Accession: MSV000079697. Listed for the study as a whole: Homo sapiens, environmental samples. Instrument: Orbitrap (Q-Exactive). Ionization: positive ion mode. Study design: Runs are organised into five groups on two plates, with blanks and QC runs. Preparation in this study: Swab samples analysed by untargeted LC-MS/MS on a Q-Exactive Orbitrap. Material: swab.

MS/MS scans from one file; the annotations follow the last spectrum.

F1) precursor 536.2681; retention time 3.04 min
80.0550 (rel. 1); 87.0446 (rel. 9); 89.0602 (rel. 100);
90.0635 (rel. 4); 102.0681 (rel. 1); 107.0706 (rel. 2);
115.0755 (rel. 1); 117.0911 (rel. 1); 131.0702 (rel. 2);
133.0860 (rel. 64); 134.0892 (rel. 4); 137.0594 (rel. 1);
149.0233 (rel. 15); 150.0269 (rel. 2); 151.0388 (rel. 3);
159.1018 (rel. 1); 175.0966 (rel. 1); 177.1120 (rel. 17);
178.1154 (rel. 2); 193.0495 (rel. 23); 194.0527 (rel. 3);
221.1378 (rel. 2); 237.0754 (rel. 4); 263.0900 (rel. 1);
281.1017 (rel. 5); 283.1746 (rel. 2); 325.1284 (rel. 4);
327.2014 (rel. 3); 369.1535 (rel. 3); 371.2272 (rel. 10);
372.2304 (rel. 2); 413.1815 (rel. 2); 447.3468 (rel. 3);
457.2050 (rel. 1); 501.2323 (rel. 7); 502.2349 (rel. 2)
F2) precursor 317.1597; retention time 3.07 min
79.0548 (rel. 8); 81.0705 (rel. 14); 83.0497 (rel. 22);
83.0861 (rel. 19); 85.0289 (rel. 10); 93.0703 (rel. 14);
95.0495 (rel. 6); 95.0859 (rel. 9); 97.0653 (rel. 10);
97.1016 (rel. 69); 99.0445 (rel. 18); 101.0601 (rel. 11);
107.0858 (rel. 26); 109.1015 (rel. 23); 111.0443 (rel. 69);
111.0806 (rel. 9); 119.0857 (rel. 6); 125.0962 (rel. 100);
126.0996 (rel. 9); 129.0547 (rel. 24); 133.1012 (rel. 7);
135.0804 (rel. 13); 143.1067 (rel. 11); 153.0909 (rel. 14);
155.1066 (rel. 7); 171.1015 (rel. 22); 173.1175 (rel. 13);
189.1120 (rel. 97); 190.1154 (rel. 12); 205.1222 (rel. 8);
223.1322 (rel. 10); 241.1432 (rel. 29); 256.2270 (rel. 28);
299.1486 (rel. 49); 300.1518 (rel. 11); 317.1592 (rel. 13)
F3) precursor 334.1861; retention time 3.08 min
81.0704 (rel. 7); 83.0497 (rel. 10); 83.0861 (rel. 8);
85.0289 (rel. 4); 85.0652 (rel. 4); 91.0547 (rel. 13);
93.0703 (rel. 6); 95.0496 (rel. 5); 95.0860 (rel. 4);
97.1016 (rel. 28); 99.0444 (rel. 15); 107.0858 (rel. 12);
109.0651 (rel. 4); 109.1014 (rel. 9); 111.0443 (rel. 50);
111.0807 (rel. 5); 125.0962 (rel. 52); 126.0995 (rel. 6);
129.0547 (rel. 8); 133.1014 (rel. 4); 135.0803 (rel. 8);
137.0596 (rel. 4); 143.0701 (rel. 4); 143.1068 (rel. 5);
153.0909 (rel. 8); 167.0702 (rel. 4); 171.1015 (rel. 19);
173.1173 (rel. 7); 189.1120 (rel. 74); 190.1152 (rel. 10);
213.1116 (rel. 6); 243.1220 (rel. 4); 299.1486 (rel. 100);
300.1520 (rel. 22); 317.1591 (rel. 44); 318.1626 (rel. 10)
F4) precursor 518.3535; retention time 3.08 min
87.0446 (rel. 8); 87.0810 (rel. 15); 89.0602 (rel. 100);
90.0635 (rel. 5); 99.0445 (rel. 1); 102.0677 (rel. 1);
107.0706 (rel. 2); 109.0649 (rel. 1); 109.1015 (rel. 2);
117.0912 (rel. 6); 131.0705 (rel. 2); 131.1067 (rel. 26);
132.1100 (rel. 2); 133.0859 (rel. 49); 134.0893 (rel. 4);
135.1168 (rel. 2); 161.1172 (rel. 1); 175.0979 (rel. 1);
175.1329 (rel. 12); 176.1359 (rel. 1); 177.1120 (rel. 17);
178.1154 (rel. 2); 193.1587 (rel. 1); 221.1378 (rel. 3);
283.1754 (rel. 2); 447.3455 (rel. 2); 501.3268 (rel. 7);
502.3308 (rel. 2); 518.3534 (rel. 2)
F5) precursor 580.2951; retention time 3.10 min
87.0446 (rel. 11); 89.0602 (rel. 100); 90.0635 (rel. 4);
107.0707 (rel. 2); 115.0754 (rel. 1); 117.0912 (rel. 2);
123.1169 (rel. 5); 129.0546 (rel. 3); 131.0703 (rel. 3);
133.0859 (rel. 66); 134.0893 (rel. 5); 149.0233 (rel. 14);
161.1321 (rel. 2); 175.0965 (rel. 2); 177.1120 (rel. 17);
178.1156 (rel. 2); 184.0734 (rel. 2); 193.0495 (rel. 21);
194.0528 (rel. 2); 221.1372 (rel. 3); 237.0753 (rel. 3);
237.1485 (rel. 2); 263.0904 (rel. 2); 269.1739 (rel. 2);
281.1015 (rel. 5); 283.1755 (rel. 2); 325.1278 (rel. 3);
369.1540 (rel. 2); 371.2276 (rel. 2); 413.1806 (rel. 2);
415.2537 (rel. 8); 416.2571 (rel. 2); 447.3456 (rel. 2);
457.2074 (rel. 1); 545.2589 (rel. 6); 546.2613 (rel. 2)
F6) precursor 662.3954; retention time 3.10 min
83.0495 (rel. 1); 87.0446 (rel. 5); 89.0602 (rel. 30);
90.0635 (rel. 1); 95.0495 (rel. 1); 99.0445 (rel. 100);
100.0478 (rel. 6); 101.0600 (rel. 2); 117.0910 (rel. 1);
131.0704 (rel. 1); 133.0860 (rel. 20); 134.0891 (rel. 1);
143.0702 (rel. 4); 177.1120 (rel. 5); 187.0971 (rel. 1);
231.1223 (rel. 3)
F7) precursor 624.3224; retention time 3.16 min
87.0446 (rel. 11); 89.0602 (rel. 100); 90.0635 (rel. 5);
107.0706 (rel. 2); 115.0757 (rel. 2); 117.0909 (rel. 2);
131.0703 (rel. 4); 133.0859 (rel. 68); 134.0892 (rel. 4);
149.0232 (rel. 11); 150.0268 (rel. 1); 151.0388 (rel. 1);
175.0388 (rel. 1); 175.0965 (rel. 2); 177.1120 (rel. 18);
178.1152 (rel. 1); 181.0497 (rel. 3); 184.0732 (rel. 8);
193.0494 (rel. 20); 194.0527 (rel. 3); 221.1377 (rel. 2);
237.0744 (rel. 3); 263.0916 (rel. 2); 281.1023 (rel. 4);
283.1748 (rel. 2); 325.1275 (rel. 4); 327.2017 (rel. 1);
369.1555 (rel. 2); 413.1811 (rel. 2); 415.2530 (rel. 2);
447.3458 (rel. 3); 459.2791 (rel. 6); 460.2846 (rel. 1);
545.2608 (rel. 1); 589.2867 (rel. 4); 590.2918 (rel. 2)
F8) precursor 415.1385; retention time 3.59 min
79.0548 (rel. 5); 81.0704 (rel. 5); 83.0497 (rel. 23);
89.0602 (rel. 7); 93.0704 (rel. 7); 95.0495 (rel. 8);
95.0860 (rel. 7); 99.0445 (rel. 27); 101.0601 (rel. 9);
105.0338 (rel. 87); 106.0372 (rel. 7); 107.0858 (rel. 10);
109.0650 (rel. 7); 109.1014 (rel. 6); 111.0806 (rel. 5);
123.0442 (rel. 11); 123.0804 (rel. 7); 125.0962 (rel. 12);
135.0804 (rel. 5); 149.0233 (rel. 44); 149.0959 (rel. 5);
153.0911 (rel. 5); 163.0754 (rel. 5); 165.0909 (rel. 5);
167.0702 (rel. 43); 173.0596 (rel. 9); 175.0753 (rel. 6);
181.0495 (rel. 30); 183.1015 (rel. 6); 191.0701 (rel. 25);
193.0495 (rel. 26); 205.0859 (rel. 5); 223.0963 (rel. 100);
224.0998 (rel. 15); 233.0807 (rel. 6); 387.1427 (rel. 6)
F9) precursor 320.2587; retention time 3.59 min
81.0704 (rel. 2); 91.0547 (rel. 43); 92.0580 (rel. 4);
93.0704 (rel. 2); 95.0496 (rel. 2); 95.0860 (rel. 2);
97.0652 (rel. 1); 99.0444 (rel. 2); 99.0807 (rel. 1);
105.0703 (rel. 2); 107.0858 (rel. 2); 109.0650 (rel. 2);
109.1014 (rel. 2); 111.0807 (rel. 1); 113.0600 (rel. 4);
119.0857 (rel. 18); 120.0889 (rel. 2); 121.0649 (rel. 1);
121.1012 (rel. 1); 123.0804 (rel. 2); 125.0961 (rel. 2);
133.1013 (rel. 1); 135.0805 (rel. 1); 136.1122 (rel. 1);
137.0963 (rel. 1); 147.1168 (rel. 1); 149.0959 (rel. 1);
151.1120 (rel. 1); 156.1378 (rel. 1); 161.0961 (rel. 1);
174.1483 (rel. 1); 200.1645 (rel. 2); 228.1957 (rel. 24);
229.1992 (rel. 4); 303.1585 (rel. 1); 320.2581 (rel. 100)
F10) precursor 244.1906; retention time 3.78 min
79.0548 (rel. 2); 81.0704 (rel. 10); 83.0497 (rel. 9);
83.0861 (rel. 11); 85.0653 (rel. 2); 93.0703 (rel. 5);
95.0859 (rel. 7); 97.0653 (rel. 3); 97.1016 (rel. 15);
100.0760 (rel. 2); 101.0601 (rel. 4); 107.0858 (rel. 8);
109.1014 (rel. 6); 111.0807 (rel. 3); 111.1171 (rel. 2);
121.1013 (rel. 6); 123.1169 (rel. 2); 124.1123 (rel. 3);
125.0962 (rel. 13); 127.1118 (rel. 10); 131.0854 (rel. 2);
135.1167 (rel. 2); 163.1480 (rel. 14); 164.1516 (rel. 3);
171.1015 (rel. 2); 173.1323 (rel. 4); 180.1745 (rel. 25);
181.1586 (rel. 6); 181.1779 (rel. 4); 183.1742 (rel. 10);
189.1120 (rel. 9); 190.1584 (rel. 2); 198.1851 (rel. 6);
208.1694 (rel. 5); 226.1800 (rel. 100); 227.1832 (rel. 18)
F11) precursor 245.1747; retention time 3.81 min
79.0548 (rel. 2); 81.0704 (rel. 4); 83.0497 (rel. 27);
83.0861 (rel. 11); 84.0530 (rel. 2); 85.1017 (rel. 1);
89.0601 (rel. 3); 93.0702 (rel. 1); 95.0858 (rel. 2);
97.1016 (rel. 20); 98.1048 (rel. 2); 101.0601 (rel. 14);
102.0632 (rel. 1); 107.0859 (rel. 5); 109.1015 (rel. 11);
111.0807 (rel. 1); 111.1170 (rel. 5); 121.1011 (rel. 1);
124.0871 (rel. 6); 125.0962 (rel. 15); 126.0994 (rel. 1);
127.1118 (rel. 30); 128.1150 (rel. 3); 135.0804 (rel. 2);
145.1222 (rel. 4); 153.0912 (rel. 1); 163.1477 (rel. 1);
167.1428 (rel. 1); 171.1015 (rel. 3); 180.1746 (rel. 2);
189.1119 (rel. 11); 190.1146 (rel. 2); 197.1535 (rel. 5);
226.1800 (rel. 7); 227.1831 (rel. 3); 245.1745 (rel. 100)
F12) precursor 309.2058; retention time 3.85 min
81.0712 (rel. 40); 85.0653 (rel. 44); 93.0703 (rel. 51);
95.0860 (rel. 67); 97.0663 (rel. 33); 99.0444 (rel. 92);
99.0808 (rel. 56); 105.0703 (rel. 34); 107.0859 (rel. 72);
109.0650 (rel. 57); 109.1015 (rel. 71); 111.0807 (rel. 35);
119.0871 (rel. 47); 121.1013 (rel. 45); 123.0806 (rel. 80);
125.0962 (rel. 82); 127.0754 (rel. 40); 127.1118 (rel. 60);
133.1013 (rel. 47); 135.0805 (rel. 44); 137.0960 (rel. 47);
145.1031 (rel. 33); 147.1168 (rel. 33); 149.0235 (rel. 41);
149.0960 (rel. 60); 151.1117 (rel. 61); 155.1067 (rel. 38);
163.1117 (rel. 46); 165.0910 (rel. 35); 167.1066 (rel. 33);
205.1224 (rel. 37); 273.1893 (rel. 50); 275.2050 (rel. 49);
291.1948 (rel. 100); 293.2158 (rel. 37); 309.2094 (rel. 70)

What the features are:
F1 (536.2681): Likely formula C24H38O12 ([M+NH4]+, ion C24H42NO12+). Class: Benzene and substituted derivatives.
Structure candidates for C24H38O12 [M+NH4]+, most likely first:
  0.16 O=C(O)c1ccccc1C(=O)OCCOCCOCCOCCOCCOCCOCCOCCO (in silico)
  0.03 O=C(OCCOCCOCCOCCO)c1ccccc1C(=O)OCCOCCOCCOCCO
  0.81 something else
Peaks:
  87.0446 C4H7O2+
  89.0602 C4H9O2+
  149.0233 C8H5O3+
  177.1120 C8H17O4+
  193.0495 C10H9O4+
  281.1017 C14H17O6+
  371.2272 C16H35O9+ (C8H7NO3 lost)
  501.2323 C24H37O11+ (H2O + NH3 lost)
F2 (317.1597): The ion is C15H25O7+. May be an in-source fragment of F3.
Peaks:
  79.0548 C6H7+
  81.0705 C6H9+
  83.0497 C5H7O+
  83.0861 C6H11+
  85.0289 C4H5O2+
  93.0703 C7H9+
  95.0495 C6H7O+
  95.0859 C7H11+
  97.0653 C6H9O+
  97.1016 C7H13+
  99.0445 C5H7O2+
  101.0601 C5H9O2+
  107.0858 C8H11+
  109.1015 C8H13+
  111.0443 C6H7O2+
  111.0806 C7H11O+
  119.0857 C9H11+ (C6H14O7 lost)
  125.0962 C8H13O+ (C7H12O6 lost)
  129.0547 C6H9O3+ (C9H16O4 lost)
  135.0804 C9H11O+ (C6H14O6 lost)
  143.1067 C8H15O2+ (C7H10O5 lost)
  153.0909 C9H13O2+ (C6H12O5 lost)
  155.1066 C9H15O2+ (C6H10O5 lost)
  171.1015 C9H15O3+ (C6H10O4 lost)
  173.1175 C9H17O3+ (C6H8O4 lost)
  189.1120 C9H17O4+ (C6H8O3 lost)
  205.1222 C13H17O2+ (C2H8O5 lost)
  223.1322 C13H19O3+ (C2H6O4 lost)
  241.1432 C13H21O4+ (C2H4O3 lost)
  299.1486 C15H23O6+ (H2O lost)
  317.1592 C15H25O7+ (precursor)
F3 (334.1861): Likely formula C15H24O7 ([M+NH4]+, ion C15H28NO7+).
Structure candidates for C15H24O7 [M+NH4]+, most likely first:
  0.13 O=C(O)CCCCCCCC(=O)OC1COC2C(O)COC12 (in silico)
  0.87 something else
Peaks:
  81.0704 C6H9+
  83.0497 C5H7O+
  83.0861 C6H11+
  85.0652 C5H9O+
  91.0547 C7H7+
  93.0703 C7H9+
  95.0496 C6H7O+
  95.0860 C7H11+
  97.1016 C7H13+
  99.0444 C5H7O2+
  107.0858 C8H11+
  109.1014 C8H13+
  111.0443 C6H7O2+
  111.0807 C7H11O+
  125.0962 C8H13O+
  129.0547 C6H9O3+
  135.0803 C9H11O+ (C6H17NO6 lost)
  137.0596 C8H9O2+ (C7H19NO5 lost)
  143.0701 C7H11O3+ (C8H17NO4 lost)
  143.1068 C8H15O2+ (C7H13NO5 lost)
  153.0909 C9H13O2+ (C6H15NO5 lost)
  167.0702 C9H11O3+ (C6H17NO4 lost)
  171.1015 C9H15O3+ (C6H13NO4 lost)
  173.1173 C9H17O3+ (C6H11NO4 lost)
  189.1120 C9H17O4+ (C6H11NO3 lost)
  213.1116 C11H17O4+ (C4H11NO3 lost)
  299.1486 C15H23O6+ (H2O + NH3 lost)
  317.1591 C15H25O7+ (NH3 lost)
F4 (518.3535): Likely formula C23H48O11 ([M+NH4]+, ion C23H52NO11+). Class: Organooxygen compounds.
Structure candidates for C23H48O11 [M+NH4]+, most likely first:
  0.22 CCCOCCOCCOCCOCCOCCOCCOCCOCCOCCOCCO
  0.18 CC(C)OCCOCCOCCOCCOCCOCCOCCOCCOCCOCCO
  0.60 something else
Peaks:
  87.0446 C4H7O2+
  87.0810 C5H11O+
  89.0602 C4H9O2+
  117.0912 C6H13O2+
  131.1067 C7H15O2+
  175.1329 C9H19O3+
  177.1120 C8H17O4+
  501.3268 C23H49O11+ (NH3 lost)
  518.3534 C23H52NO11+ (precursor)
F5 (580.2951): Likely formula C26H42O13 ([M+NH4]+, ion C26H46NO13+). Class: Benzene and substituted derivatives.
Structure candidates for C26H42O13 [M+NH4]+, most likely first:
  0.16 O=C(O)c1ccccc1C(=O)OCCOCCOCCOCCOCCOCCOCCOCCOCCO (in silico)
  0.84 something else
Peaks:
  87.0446 C4H7O2+
  89.0602 C4H9O2+
  123.1169 C9H15+
  149.0233 C8H5O3+
  177.1120 C8H17O4+
  193.0495 C10H9O4+
  281.1015 C14H17O6+
  415.2537 C18H39O10+ (C8H7NO3 lost)
  545.2589 C26H41O12+ (H2O + NH3 lost)
F6 (662.3954): Likely formula C29H56O15 ([M+NH4]+, ion C29H60NO15+). Class: Carboxylic acids and derivatives.
Structure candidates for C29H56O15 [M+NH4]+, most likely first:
  0.36 C=CC(=O)OCCOCCOCCOCCOCCOCCOCCOCCOCCOCCOCCOCCOCCO
  0.64 something else
Peaks:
  87.0446 C4H7O2+
  89.0602 C4H9O2+
  99.0445 C5H7O2+
  143.0702 C7H11O3+
  177.1120 C8H17O4+
F7 (624.3224): Likely formula C28H46O14 ([M+NH4]+, ion C28H50NO14+). Class: Benzene and substituted derivatives.
Structure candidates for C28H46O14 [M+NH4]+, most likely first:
  0.11 O=C(O)c1ccccc1C(=O)OCCOCCOCCOCCOCCOCCOCCOCCOCCOCCO (in silico)
  0.89 something else
Peaks:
  87.0446 C4H7O2+
  89.0602 C4H9O2+
  149.0232 C8H5O3+
  177.1120 C8H17O4+
  193.0494 C10H9O4+
  281.1023 C14H17O6+
  459.2791 C20H43O11+ (C8H7NO3 lost)
F8 (415.1385): Likely formula C22H22O8 ([M+H]+, ion C22H23O8+).
Structure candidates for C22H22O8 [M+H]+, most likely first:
  0.14 O=C(OCC1OCOC2C(COC(=O)c3ccccc3)OCOC12)c1ccccc1
  0.07 O=C(OCC1OCOC1C1OCOC1COC(=O)c1ccccc1)c1ccccc1
  0.79 something else
Peaks:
  79.0548 C6H7+
  81.0704 C6H9+
  83.0497 C5H7O+
  89.0602 C4H9O2+
  93.0704 C7H9+
  95.0495 C6H7O+
  95.0860 C7H11+
  99.0445 C5H7O2+
  101.0601 C5H9O2+
  105.0338 C7H5O+
  107.0858 C8H11+
  109.0650 C7H9O+
  109.1014 C8H13+
  111.0806 C7H11O+
  123.0442 C7H7O2+
  123.0804 C8H11O+
  125.0962 C8H13O+
  135.0804 C9H11O+
  149.0233 C8H5O3+
  149.0959 C10H13O+
  153.0911 C9H13O2+
  163.0754 C10H11O2+
  165.0909 C10H13O2+
  167.0702 C9H11O3+
  173.0596 C11H9O2+
  175.0753 C11H11O2+
  181.0495 C9H9O4+
  183.1015 C10H15O3+
  191.0701 C11H11O3+
  193.0495 C10H9O4+
  205.0859 C12H13O3+
  223.0963 C12H15O4+ (C10H8O4 lost)
  233.0807 C13H13O4+ (C9H10O4 lost)
  387.1427 C21H23O7+ (CO lost)
F9 (320.2587): Likely formula C20H34NO2 ([M]+, ion C20H34NO2+).
Structure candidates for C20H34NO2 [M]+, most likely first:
  0.21 C[N+](C)(CCCCCCCCCCC(=O)O)Cc1ccccc1 (in silico)
  0.79 something else
Peaks:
  81.0704 C6H9+
  91.0547 C7H7+
  95.0496 C6H7O+
  95.0860 C7H11+
  99.0444 C5H7O2+
  107.0858 C8H11+
  109.0650 C7H9O+
  113.0600 C6H9O2+
  119.0857 C9H11+
  125.0961 C8H13O+ (C12H21NO lost)
  200.1645 C11H22NO2+ (C9H12 lost)
  228.1957 C13H26NO2+ (C7H8 lost)
  320.2581 C20H34NO2+ (precursor)
F10 (244.1906): [M+H]+ of C13H25NO3. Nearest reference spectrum N-Undecanoylglycine, CCCCCCCCCCC(=O)NCC(=O)O; the fit is partial, so an isomer is as likely. Branching and double-bond position are not determined by this spectrum. Class: Organic acids and derivatives / Carboxylic acids and derivatives.
Peaks:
  81.0704 C6H9+ (C7H17NO3 lost)
  83.0861 C6H11+ (C7H15NO3 lost)
  95.0859 C7H11+ (C6H15NO3 lost)
  97.1016 C7H13+ (C6H13NO3 lost)
  107.0858 C8H11+ (C5H15NO3 lost)
  111.0807 C7H11O+ (C6H15NO2 lost)
  121.1013 C9H13+ (C4H13NO3 lost)
  163.1480 C12H19+ (CH7NO3 lost)
  173.1323 C13H17+ (H9NO3 lost)
  180.1745 C12H22N+ (CH2O2 + H2O lost)
  181.1586 C12H21O+ (CH5NO2 lost)
  198.1851 C12H24NO+ (CH2O2 lost)
  226.1800 C13H24NO2+ (H2O lost)
F11 (245.1747): Likely formula C13H24O4 ([M+H]+, ion C13H25O4+).
Peaks:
  79.0548 C6H7+ (C7H18O4 lost)
  81.0704 C6H9+ (C7H16O4 lost)
  83.0497 C5H7O+ (C8H18O3 lost)
  83.0861 C6H11+ (C7H14O4 lost)
  85.1017 C6H13+ (C7H12O4 lost)
  89.0601 C4H9O2+ (C9H16O2 lost)
  93.0702 C7H9+ (C6H16O4 lost)
  95.0858 C7H11+ (C6H14O4 lost)
  97.1016 C7H13+ (C6H12O4 lost)
  101.0601 C5H9O2+ (C8H16O2 lost)
  107.0859 C8H11+ (C5H14O4 lost)
  109.1015 C8H13+ (C5H12O4 lost)
  111.1170 C8H15+ (C5H10O4 lost)
  121.1011 C9H13+ (C4H12O4 lost)
  125.0962 C8H13O+ (C5H12O3 lost)
  127.1118 C8H15O+ (C5H10O3 lost)
  145.1222 C8H17O2+ (C5H8O2 lost)
  163.1477 C12H19+ (CH6O4 lost)
  171.1015 C9H15O3+ (C4H10O lost)
  189.1119 C9H17O4+ (C4H8 lost)
  197.1535 C12H21O2+ (CH4O2 lost)
  245.1745 C13H25O4+ (precursor)
F12 (309.2058): Unknown.
